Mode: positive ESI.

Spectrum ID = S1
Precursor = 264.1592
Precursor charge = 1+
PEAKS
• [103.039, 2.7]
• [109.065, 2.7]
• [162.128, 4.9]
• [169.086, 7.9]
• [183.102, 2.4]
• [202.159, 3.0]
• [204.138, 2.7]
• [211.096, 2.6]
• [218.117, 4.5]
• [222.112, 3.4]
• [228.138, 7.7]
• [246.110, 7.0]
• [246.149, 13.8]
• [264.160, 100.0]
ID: Composition C15H22NO3+; not identified further. Confidence 1.00. Elutes at 2.0 min.
Peak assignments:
  m/z 264.160 C15H22NO3+ precursor
  m/z 246.149 C15H20NO2+
  m/z 228.138 C15H18NO+
  m/z 222.112 C12H16NO3+
  m/z 218.117 C13H16NO2+
  m/z 204.138 C13H18NO+
  m/z 202.159 C14H20N+
  m/z 183.102 C10H15O3+
  m/z 169.086 C9H13O3+
  m/z 162.128 C11H16N+
  m/z 109.065 C7H9O+
  m/z 103.039 C4H7O3+

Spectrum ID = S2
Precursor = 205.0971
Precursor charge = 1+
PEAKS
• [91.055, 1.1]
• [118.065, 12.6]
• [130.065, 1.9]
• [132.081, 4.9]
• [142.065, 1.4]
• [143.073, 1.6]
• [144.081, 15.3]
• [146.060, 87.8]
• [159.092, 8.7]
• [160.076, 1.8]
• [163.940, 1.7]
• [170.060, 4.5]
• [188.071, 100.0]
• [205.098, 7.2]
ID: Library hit: Tryptophan; C11H12N2O2; [M+H]+; NC(Cc1c[nH]c2ccccc12)C(=O)O. The spectrum does not separate it from O=C(O)CNCc1c[nH]c2ccccc12. Elutes at 2.5 min.
Peak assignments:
  m/z 205.098 C11H13N2O2+ precursor
  m/z 188.071 C11H10NO2+
  m/z 170.060 C11H8NO+
  m/z 160.076 C10H10NO+
  m/z 159.092 C10H11N2+
  m/z 146.060 C9H8NO+
  m/z 144.081 C10H10N+
  m/z 142.065 C10H8N+
  m/z 132.081 C9H10N+
  m/z 130.065 C9H8N+
  m/z 118.065 C8H8N+
  m/z 91.055 C7H7+

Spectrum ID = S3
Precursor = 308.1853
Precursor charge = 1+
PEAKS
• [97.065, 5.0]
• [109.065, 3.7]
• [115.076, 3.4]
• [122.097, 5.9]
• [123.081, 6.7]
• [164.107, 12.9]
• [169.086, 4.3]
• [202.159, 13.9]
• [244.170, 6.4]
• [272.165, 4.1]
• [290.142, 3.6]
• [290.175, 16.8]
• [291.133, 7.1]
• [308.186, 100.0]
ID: C17H26NO4+; most likely C17H25NO4 as [M+H]+. No structure assigned. Confidence 0.91. Elutes at 2.9 min.
Peak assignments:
  m/z 308.186 C17H26NO4+ precursor
  m/z 290.175 C17H24NO3+
  m/z 272.165 C17H22NO2+
  m/z 244.170 C16H22NO+
  m/z 202.159 C14H20N+
  m/z 169.086 C9H13O3+
  m/z 164.107 C10H14NO+
  m/z 122.097 C8H12N+
  m/z 115.076 C6H11O2+
  m/z 109.065 C7H9O+
  m/z 97.065 C6H9O+

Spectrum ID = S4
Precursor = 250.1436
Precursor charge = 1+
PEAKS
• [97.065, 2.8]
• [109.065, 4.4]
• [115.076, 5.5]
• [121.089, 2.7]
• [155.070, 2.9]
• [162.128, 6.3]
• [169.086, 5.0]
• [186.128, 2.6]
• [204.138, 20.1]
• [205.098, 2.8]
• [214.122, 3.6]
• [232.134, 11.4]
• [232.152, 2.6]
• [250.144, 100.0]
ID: Composition C14H20NO3+; not identified further. Confidence 0.99. Elutes at 2.3 min.
Peak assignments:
  m/z 250.144 C14H20NO3+ precursor
  m/z 232.134 C14H18NO2+
  m/z 214.122 C14H16NO+
  m/z 204.138 C13H18NO+
  m/z 186.128 C13H16N+
  m/z 169.086 C9H13O3+
  m/z 162.128 C11H16N+
  m/z 155.070 C8H11O3+
  m/z 115.076 C6H11O2+
  m/z 109.065 C7H9O+
  m/z 97.065 C6H9O+

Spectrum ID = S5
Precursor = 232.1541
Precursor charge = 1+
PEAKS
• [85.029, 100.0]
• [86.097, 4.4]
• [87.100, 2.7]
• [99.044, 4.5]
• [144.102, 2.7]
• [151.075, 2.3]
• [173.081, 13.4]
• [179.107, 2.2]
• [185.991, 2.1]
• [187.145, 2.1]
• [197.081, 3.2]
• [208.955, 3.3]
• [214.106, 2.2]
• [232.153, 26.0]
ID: Level 3: CAR 4:0 | C11H21NO4 | [M+H]+. Elutes at 2.2 min.
Peak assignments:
  m/z 232.153 C11H22NO4+ precursor
  m/z 173.081 C8H13O4+
  m/z 99.044 C5H7O2+
  m/z 86.097 C5H12N+
  m/z 85.029 C4H5O2+

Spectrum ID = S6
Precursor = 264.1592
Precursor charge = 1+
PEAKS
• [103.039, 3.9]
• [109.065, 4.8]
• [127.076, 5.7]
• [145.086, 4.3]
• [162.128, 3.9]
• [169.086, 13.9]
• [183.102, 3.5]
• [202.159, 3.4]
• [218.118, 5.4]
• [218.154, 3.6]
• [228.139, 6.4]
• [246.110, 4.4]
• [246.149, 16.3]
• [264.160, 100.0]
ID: Composition C15H22NO3+; not identified further. Confidence 1.00. Elutes at 2.6 min.
Peak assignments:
  m/z 264.160 C15H22NO3+ precursor
  m/z 246.149 C15H20NO2+
  m/z 228.139 C15H18NO+
  m/z 218.154 C14H20NO+
  m/z 218.118 C13H16NO2+
  m/z 202.159 C14H20N+
  m/z 183.102 C10H15O3+
  m/z 169.086 C9H13O3+
  m/z 162.128 C11H16N+
  m/z 145.086 C7H13O3+
  m/z 127.076 C7H11O2+
  m/z 109.065 C7H9O+
  m/z 103.039 C4H7O3+

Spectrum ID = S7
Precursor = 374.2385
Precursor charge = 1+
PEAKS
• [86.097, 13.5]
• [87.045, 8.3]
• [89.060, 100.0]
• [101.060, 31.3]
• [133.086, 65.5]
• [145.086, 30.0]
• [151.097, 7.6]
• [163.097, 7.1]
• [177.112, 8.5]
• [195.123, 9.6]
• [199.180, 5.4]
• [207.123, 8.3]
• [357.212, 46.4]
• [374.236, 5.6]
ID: C15H36NO9+; most likely C15H32O9 as [M+NH4]+. No structure assigned. Likely class: Glycerolipids. Confidence 0.98. Elutes at 3.0 min.
Chance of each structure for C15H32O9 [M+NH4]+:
  1,3-bis[2-[2-(2-hydroxyethoxy)ethoxy]ethoxy]propan-2-ol, OCCOCCOCCOCC(O)COCCOCCOCCO: 10%
  OCCOCCOCCOCCOCC(O)COCCOCCO (in silico): 5%
  not listed: 85%
Peak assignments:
  m/z 374.236 C15H36NO9+ precursor
  m/z 357.212 C15H33O9+
  m/z 195.123 C8H19O5+
  m/z 177.112 C8H17O4+
  m/z 163.097 C7H15O4+
  m/z 151.097 C6H15O4+
  m/z 145.086 C7H13O3+
  m/z 133.086 C6H13O3+
  m/z 101.060 C5H9O2+
  m/z 89.060 C4H9O2+
  m/z 87.045 C4H7O2+

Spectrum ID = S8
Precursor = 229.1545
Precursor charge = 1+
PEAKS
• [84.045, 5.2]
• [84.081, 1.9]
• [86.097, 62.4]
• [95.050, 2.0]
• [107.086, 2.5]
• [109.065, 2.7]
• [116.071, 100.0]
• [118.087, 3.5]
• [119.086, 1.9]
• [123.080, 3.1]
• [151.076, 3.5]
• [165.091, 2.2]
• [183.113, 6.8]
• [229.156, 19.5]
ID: C11H21N2O3+; most likely C11H20N2O3 as [M+H]+. No structure assigned. Confidence 0.96. Elutes at 2.3 min.
Chance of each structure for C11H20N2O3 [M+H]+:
  H-Ile-Pro-OH, CCC(C)C(N)C(=O)N1CCCC1C(=O)O: 18%
  Leucylproline, CC(C)CC(N)C(=O)N1CCCC1C(=O)O: 14%
  not listed: 68%
Peak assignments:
  m/z 229.156 C11H21N2O3+ precursor
  m/z 183.113 C9H15N2O2+
  m/z 116.071 C5H10NO2+
  m/z 86.097 C5H12N+
  m/z 84.045 C4H6NO+

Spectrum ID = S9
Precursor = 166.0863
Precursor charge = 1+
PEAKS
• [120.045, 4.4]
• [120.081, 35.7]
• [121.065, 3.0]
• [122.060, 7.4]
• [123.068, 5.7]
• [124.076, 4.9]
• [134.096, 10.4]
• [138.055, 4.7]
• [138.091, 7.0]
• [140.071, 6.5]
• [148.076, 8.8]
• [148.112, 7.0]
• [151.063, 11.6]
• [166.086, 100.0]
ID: C9H12NO2+; most likely C9H11NO2 as [M+H]+. No structure assigned. Confidence 0.85. Elutes at 2.0 min.
Chance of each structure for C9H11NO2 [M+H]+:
  Phenylalanine, NC(Cc1ccccc1)C(=O)O: 16%
  2-(4-aminophenyl)propanoic acid, CC(C(=O)O)c1ccc(N)cc1: 14%
  phenyl-Alanine, CC(Nc1ccccc1)C(=O)O: 8%
  3-(4-Aminophenyl)propionic acid, Nc1ccc(CCC(=O)O)cc1: 3%
  not listed: 59%
Peak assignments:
  m/z 166.086 C9H12NO2+ precursor
  m/z 151.063 C8H9NO2+•
  m/z 148.076 C9H10NO+
  m/z 140.071 C7H10NO2+
  m/z 138.091 C8H12NO+
  m/z 138.055 C7H8NO2+
  m/z 124.076 C7H10NO+
  m/z 122.060 C7H8NO+
  m/z 121.065 C8H9O+
  m/z 120.081 C8H10N+
  m/z 120.045 C7H6NO+

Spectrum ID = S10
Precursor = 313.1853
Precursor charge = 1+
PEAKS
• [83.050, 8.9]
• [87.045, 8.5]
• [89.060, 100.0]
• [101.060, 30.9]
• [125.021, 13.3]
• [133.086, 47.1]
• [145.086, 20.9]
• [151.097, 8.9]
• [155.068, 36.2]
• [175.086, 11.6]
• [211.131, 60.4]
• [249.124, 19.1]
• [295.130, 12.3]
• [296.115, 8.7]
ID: C13H29O8+; most likely C13H28O8 as [M+H]+. No structure assigned. Confidence 0.94. Elutes at 2.6 min.
Peak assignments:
  m/z 151.097 C6H15O4+
  m/z 145.086 C7H13O3+
  m/z 133.086 C6H13O3+
  m/z 101.060 C5H9O2+
  m/z 89.060 C4H9O2+
  m/z 87.045 C4H7O2+
  m/z 83.050 C5H7O+

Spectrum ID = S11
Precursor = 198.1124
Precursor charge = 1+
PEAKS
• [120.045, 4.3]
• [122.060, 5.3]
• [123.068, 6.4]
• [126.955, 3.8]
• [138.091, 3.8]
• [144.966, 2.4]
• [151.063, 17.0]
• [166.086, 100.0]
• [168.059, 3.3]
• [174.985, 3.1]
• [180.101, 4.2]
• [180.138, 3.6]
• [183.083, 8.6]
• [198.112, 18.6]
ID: C10H16NO3+; most likely C10H15NO3 as [M+H]+. No structure assigned. Confidence 0.95. Elutes at 2.1 min.
Peak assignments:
  m/z 198.112 C10H16NO3+ precursor
  m/z 166.086 C9H12NO2+
  m/z 151.063 C8H9NO2+•
  m/z 122.060 C7H8NO+
  m/z 120.045 C7H6NO+

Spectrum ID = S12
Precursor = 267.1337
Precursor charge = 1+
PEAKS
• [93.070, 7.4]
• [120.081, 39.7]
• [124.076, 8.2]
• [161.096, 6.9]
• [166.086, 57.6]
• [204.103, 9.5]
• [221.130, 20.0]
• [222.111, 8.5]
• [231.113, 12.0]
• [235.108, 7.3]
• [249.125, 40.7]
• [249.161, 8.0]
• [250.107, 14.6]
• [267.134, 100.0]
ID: C13H19N2O4+; most likely C13H18N2O4 as [M+H]+. No structure assigned. Confidence 0.86. Elutes at 2.6 min.
Peak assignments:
  m/z 267.134 C13H19N2O4+ precursor
  m/z 249.125 C13H17N2O3+
  m/z 235.108 C12H15N2O3+
  m/z 231.113 C13H15N2O2+
  m/z 204.103 C12H14NO2+
  m/z 166.086 C9H12NO2+
  m/z 161.096 C11H13O+
  m/z 124.076 C7H10NO+
  m/z 120.081 C8H10N+
  m/z 93.070 C7H9+

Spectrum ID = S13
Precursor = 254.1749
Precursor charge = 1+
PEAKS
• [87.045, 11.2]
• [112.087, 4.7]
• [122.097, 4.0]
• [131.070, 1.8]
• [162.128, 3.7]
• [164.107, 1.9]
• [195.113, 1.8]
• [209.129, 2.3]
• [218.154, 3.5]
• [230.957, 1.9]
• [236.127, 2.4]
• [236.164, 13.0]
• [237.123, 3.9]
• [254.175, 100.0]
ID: Composition C14H24NO3+; not identified further. Confidence 0.98. Elutes at 2.1 min.
Peak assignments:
  m/z 254.175 C14H24NO3+ precursor
  m/z 236.164 C14H22NO2+
  m/z 218.154 C14H20NO+
  m/z 164.107 C10H14NO+
  m/z 162.128 C11H16N+
  m/z 131.070 C6H11O3+
  m/z 122.097 C8H12N+
  m/z 87.045 C4H7O2+

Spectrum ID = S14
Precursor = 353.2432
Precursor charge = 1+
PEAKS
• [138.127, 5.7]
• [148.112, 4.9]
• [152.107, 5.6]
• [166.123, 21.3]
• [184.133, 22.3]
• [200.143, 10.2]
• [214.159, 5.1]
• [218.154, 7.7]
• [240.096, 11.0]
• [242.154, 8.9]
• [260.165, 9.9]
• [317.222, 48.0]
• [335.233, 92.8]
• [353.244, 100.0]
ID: C19H33N2O4+; most likely C19H32N2O4 as [M+H]+. No structure assigned. Confidence 0.85. Elutes at 2.4 min.
Peak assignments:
  m/z 353.244 C19H33N2O4+ precursor
  m/z 335.233 C19H31N2O3+
  m/z 317.222 C19H29N2O2+
  m/z 260.165 C16H22NO2+
  m/z 242.154 C16H20NO+
  m/z 218.154 C14H20NO+
  m/z 184.133 C10H18NO2+
  m/z 166.123 C10H16NO+
  m/z 152.107 C9H14NO+
  m/z 148.112 C10H14N+
  m/z 138.127 C9H16N+

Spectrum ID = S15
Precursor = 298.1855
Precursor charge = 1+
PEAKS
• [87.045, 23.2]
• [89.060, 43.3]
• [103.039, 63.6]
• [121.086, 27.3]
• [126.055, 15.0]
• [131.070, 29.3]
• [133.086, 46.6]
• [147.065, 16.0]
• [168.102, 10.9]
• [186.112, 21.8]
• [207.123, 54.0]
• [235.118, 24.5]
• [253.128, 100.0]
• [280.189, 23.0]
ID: Composition C12H28NO7+; not identified further. Confidence 0.96. Elutes at 2.4 min.
Peak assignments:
  m/z 253.128 C10H21O7+
  m/z 235.118 C10H19O6+
  m/z 207.123 C9H19O5+
  m/z 186.112 C9H16NO3+
  m/z 168.102 C9H14NO2+
  m/z 147.065 C6H11O4+
  m/z 133.086 C6H13O3+
  m/z 131.070 C6H11O3+
  m/z 103.039 C4H7O3+
  m/z 89.060 C4H9O2+
  m/z 87.045 C4H7O2+

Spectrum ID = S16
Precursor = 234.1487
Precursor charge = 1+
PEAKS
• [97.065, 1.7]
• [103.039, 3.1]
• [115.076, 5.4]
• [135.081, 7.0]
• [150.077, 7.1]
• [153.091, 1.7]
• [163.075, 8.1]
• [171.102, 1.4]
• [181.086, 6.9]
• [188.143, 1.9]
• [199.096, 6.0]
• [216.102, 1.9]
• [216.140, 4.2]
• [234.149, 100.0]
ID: Composition C14H20NO2+; not identified further. Confidence 0.97. Elutes at 2.8 min.
Peak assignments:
  m/z 234.149 C14H20NO2+ precursor
  m/z 216.140 C14H18NO+
  m/z 188.143 C13H18N+
  m/z 163.075 C10H11O2+
  m/z 153.091 C9H13O2+
  m/z 135.081 C9H11O+
  m/z 115.076 C6H11O2+
  m/z 97.065 C6H9O+

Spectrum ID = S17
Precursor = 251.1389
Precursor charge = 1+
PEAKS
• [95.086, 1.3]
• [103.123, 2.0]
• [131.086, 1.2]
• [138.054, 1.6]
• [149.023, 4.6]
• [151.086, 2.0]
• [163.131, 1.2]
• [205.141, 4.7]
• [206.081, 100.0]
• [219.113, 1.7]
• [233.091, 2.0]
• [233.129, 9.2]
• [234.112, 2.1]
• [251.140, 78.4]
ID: Composition C13H19N2O3+; not identified further. Confidence 0.99. Elutes at 2.2 min.
Peak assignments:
  m/z 251.140 C13H19N2O3+ precursor
  m/z 233.129 C13H17N2O2+
  m/z 206.081 C11H12NO3+
  m/z 149.023 C8H5O3+

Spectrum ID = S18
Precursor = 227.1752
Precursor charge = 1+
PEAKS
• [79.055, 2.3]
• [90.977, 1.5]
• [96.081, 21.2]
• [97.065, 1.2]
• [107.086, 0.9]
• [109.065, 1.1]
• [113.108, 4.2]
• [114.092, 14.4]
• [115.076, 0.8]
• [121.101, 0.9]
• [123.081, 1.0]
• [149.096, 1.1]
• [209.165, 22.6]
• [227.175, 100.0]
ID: Composition C12H23N2O2+; not identified further. Confidence 1.00. Elutes at 2.5 min.
Peak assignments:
  m/z 227.175 C12H23N2O2+ precursor
  m/z 209.165 C12H21N2O+
  m/z 149.096 C10H13O+
  m/z 114.092 C6H12NO+
  m/z 113.108 C6H13N2+
  m/z 109.065 C7H9O+
  m/z 97.065 C6H9O+
  m/z 96.081 C6H10N+
  m/z 79.055 C6H7+

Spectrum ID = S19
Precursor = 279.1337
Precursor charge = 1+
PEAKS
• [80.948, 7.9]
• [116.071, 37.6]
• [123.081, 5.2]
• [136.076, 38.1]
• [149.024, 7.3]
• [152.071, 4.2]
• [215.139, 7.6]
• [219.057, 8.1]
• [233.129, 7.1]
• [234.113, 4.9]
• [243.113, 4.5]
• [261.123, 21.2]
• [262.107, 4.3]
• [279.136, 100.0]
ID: C14H19N2O4+; most likely C14H18N2O4 as [M+H]+. No structure assigned. Confidence 0.84. Elutes at 2.1 min.
Chance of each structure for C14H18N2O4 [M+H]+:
  tyrosyl-proline, NC(Cc1ccc(O)cc1)C(=O)N1CCCC1C(=O)O: 20%
  not listed: 80%
Peak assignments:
  m/z 279.136 C14H19N2O4+ precursor
  m/z 262.107 C14H16NO4+
  m/z 261.123 C14H17N2O3+
  m/z 243.113 C14H15N2O2+
  m/z 234.113 C13H16NO3+
  m/z 233.129 C13H17N2O2+
  m/z 152.071 C8H10NO2+
  m/z 149.024 C8H5O3+
  m/z 136.076 C8H10NO+
  m/z 116.071 C5H10NO2+

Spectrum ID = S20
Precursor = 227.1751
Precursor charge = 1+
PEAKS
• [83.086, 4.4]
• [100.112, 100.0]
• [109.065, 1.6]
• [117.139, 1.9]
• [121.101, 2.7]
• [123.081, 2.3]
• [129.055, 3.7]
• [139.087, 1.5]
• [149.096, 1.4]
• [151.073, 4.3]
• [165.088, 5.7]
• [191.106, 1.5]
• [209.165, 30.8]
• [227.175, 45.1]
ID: Composition C12H23N2O2+; not identified further. Confidence 1.00. Elutes at 2.9 min.
Peak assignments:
  m/z 227.175 C12H23N2O2+ precursor
  m/z 209.165 C12H21N2O+
  m/z 100.112 C6H14N+
  m/z 83.086 C6H11+

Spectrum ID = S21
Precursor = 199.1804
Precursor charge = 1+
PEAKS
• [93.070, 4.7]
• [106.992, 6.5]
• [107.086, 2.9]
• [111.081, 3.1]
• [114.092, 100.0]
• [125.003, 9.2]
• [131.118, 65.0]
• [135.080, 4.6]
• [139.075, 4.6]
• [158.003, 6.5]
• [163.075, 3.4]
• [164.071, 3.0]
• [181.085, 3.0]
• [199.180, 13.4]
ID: C11H23N2O+; most likely C11H22N2O as [M+H]+. No structure assigned. Confidence 0.94. Elutes at 2.3 min.
Chance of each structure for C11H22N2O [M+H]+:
  CC(=O)NCCCCNC1CCCC1: 16%
  not listed: 84%
Peak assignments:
  m/z 199.180 C11H23N2O+ precursor
  m/z 131.118 C6H15N2O+
  m/z 114.092 C6H12NO+
  m/z 93.070 C7H9+

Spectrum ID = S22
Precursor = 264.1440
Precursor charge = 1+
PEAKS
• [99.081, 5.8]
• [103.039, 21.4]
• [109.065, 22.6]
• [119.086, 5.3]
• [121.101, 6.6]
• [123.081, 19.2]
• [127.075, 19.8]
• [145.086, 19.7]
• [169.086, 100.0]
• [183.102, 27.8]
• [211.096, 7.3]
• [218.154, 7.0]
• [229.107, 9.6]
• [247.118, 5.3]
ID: Composition C11H22NO6+; not identified further. Confidence 0.99. Elutes at 2.9 min.
Peak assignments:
  m/z 247.118 C11H19O6+
  m/z 229.107 C11H17O5+
  m/z 211.096 C11H15O4+
  m/z 183.102 C10H15O3+
  m/z 169.086 C9H13O3+
  m/z 145.086 C7H13O3+
  m/z 127.075 C7H11O2+
  m/z 119.086 C9H11+
  m/z 109.065 C7H9O+
  m/z 103.039 C4H7O3+
  m/z 99.081 C6H11O+

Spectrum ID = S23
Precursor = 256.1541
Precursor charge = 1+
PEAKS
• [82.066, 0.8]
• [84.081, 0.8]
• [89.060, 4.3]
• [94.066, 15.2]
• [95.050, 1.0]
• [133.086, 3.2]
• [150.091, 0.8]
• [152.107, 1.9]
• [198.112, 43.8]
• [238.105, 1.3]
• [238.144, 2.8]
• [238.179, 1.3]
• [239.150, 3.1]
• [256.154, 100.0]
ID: Composition C13H22NO4+; not identified further. Confidence 0.99. Elutes at 2.8 min.
Peak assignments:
  m/z 256.154 C13H22NO4+ precursor
  m/z 238.144 C13H20NO3+
  m/z 198.112 C10H16NO3+
  m/z 152.107 C9H14NO+
  m/z 133.086 C6H13O3+
  m/z 94.066 C6H8N+
  m/z 89.060 C4H9O2+

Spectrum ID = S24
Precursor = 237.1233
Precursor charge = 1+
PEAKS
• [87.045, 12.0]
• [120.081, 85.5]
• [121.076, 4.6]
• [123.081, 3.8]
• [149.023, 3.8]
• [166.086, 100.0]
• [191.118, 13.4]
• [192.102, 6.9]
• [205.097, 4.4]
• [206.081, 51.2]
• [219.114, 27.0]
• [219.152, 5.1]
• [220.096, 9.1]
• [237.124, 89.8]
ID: Composition C12H17N2O3+; not identified further. Confidence 1.00. Elutes at 2.5 min.
Peak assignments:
  m/z 237.124 C12H17N2O3+ precursor
  m/z 219.114 C12H15N2O2+
  m/z 206.081 C11H12NO3+
  m/z 205.097 C11H13N2O2+
  m/z 192.102 C11H14NO2+
  m/z 191.118 C11H15N2O+
  m/z 166.086 C9H12NO2+
  m/z 121.076 C7H9N2+
  m/z 120.081 C8H10N+
  m/z 87.045 C4H7O2+

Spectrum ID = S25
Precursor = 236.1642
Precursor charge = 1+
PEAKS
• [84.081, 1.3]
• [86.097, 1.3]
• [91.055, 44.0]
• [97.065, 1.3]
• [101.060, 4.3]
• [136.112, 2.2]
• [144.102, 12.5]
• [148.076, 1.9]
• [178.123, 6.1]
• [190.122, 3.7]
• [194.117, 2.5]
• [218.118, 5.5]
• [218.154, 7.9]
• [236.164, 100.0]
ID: C14H22NO2+; most likely C14H21NO2 as [M+H]+. No structure assigned. Confidence 0.70. Elutes at 2.9 min.
Chance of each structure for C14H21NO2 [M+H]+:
  5-(1-phenylpropan-2-ylamino)pentanoic acid, CC(Cc1ccccc1)NCCCCC(=O)O: 15%
  3-methyl-2-(1-phenylpropan-2-ylamino)butanoic acid, CC(Cc1ccccc1)NC(C(=O)O)C(C)C: 4%
  not listed: 81%
Peak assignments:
  m/z 236.164 C14H22NO2+ precursor
  m/z 218.154 C14H20NO+
  m/z 190.122 C12H16NO+
  m/z 178.123 C11H16NO+
  m/z 148.076 C9H10NO+
  m/z 144.102 C7H14NO2+
  m/z 136.112 C9H14N+
  m/z 101.060 C5H9O2+
  m/z 91.055 C7H7+

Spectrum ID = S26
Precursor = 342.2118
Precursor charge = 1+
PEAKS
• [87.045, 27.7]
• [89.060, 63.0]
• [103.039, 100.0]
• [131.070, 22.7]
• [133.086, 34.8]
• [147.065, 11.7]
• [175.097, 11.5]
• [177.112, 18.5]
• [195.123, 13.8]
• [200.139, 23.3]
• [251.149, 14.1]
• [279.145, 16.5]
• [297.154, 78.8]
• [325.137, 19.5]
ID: C14H32NO8+; most likely C14H28O8 as [M+NH4]+. No structure assigned. Confidence 0.94. Elutes at 2.9 min.
Peak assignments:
  m/z 279.145 C12H23O7+
  m/z 251.149 C11H23O6+
  m/z 195.123 C8H19O5+
  m/z 177.112 C8H17O4+
  m/z 175.097 C8H15O4+
  m/z 147.065 C6H11O4+
  m/z 133.086 C6H13O3+
  m/z 131.070 C6H11O3+
  m/z 103.039 C4H7O3+
  m/z 89.060 C4H9O2+
  m/z 87.045 C4H7O2+

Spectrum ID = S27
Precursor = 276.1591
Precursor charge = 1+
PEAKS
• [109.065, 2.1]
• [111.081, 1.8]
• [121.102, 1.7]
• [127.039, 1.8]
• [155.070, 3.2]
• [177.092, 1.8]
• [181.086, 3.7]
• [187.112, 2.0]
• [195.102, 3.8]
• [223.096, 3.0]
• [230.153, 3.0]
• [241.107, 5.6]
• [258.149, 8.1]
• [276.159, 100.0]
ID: Composition C16H22NO3+; not identified further. Confidence 0.97. Elutes at 3.0 min.
Peak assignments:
  m/z 276.159 C16H22NO3+ precursor
  m/z 258.149 C16H20NO2+
  m/z 230.153 C15H20NO+
  m/z 195.102 C11H15O3+
  m/z 187.112 C13H15O+
  m/z 181.086 C10H13O3+
  m/z 177.092 C11H13O2+
  m/z 155.070 C8H11O3+
  m/z 127.039 C6H7O3+
  m/z 111.081 C7H11O+
  m/z 109.065 C7H9O+

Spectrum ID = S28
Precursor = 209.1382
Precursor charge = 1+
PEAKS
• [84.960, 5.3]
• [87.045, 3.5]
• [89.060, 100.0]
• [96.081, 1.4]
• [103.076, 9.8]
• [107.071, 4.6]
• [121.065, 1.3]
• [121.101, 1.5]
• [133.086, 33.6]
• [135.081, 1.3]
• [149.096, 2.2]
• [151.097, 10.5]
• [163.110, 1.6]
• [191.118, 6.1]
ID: C9H21O5+; most likely C9H20O5 as [M+H]+. No structure assigned. Confidence 0.98. Elutes at 2.5 min.
Peak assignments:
  m/z 151.097 C6H15O4+
  m/z 133.086 C6H13O3+
  m/z 107.071 C4H11O3+
  m/z 103.076 C5H11O2+
  m/z 89.060 C4H9O2+

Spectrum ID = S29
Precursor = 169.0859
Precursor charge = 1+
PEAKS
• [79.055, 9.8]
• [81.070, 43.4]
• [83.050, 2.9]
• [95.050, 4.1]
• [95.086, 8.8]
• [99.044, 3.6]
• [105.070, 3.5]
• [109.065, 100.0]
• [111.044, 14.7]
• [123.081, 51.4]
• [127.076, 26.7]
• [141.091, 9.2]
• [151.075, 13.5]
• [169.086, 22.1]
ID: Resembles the [M+H-H2O]+ spectrum of 3-hydroxy-4,6-nonadienoic acid (CCC=CC=CC(O)CC(=O)O, m/z 153.0910); the precursor differs by +O. Ion formula C9H13O3+. Treat the relationship as a lead only. Elutes at 3.1 min.
Peak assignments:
  m/z 169.086 C9H13O3+ precursor
  m/z 151.075 C9H11O2+
  m/z 127.076 C7H11O2+
  m/z 111.044 C6H7O2+
  m/z 109.065 C7H9O+
  m/z 105.070 C8H9+
  m/z 99.044 C5H7O2+
  m/z 95.050 C6H7O+
  m/z 83.050 C5H7O+
  m/z 81.070 C6H9+
  m/z 79.055 C6H7+

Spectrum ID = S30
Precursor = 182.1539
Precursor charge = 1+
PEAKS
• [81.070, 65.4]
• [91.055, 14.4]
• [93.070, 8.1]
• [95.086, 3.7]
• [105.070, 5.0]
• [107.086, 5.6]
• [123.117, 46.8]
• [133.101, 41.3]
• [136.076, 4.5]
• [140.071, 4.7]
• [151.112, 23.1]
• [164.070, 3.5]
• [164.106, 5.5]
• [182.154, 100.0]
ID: Composition C11H20NO+; not identified further. Confidence 1.00. Elutes at 2.5 min.
Peak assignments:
  m/z 182.154 C11H20NO+ precursor
  m/z 151.112 C10H15O+
  m/z 133.101 C10H13+
  m/z 123.117 C9H15+
  m/z 107.086 C8H11+
  m/z 105.070 C8H9+
  m/z 95.086 C7H11+
  m/z 93.070 C7H9+
  m/z 91.055 C7H7+
  m/z 81.070 C6H9+

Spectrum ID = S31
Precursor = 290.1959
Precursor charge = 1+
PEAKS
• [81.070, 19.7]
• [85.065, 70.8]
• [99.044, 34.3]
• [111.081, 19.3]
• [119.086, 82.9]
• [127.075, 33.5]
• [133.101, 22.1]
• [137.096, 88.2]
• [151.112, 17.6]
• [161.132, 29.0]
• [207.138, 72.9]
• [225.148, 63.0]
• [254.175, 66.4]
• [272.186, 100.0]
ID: Composition C14H28NO5+; not identified further. Confidence 0.99. Elutes at 2.4 min.
Peak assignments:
  m/z 272.186 C14H26NO4+
  m/z 254.175 C14H24NO3+
  m/z 225.148 C13H21O3+
  m/z 207.138 C13H19O2+
  m/z 161.132 C12H17+
  m/z 151.112 C10H15O+
  m/z 137.096 C9H13O+
  m/z 133.101 C10H13+
  m/z 127.075 C7H11O2+
  m/z 119.086 C9H11+
  m/z 111.081 C7H11O+
  m/z 99.044 C5H7O2+
  m/z 85.065 C5H9O+
  m/z 81.070 C6H9+

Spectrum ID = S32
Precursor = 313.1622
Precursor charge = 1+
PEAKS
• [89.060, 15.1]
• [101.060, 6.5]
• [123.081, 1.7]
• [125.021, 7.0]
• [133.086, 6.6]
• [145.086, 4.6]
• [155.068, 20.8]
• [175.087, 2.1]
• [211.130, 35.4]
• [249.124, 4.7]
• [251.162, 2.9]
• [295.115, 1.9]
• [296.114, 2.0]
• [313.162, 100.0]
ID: C14H26NaO6+; most likely C14H26O6 as [M+Na]+. No structure assigned. Confidence 0.97. Elutes at 2.7 min.
Peak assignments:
  m/z 313.162 C14H26NaO6+ precursor
  m/z 251.162 C13H24NaO3+
  m/z 211.130 C10H20NaO3+
  m/z 155.068 C6H12NaO3+
  m/z 145.086 C7H13O3+
  m/z 133.086 C6H13O3+
  m/z 125.021 C4H6NaO3+
  m/z 101.060 C5H9O2+
  m/z 89.060 C4H9O2+

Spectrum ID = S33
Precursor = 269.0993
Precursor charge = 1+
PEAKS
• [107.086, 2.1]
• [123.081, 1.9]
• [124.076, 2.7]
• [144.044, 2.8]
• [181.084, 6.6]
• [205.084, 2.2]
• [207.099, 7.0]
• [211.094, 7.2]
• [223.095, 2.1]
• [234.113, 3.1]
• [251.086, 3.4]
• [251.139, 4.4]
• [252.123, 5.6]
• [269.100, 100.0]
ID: C11H18NaO6+; most likely C11H18O6 as [M+Na]+. No structure assigned. Another ion of the same compound would help confirm this. Confidence 0.92. Elutes at 2.9 min.
Peak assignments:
  m/z 269.100 C11H18NaO6+ precursor
  m/z 223.095 C10H16NaO4+
  m/z 211.094 C9H16NaO4+
  m/z 207.099 C10H16NaO3+
  m/z 205.084 C10H14NaO3+
  m/z 181.084 C8H14NaO3+
  m/z 107.086 C8H11+

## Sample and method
Source given for the study: environmental samples
Acquired on: Q Exactive
Preparation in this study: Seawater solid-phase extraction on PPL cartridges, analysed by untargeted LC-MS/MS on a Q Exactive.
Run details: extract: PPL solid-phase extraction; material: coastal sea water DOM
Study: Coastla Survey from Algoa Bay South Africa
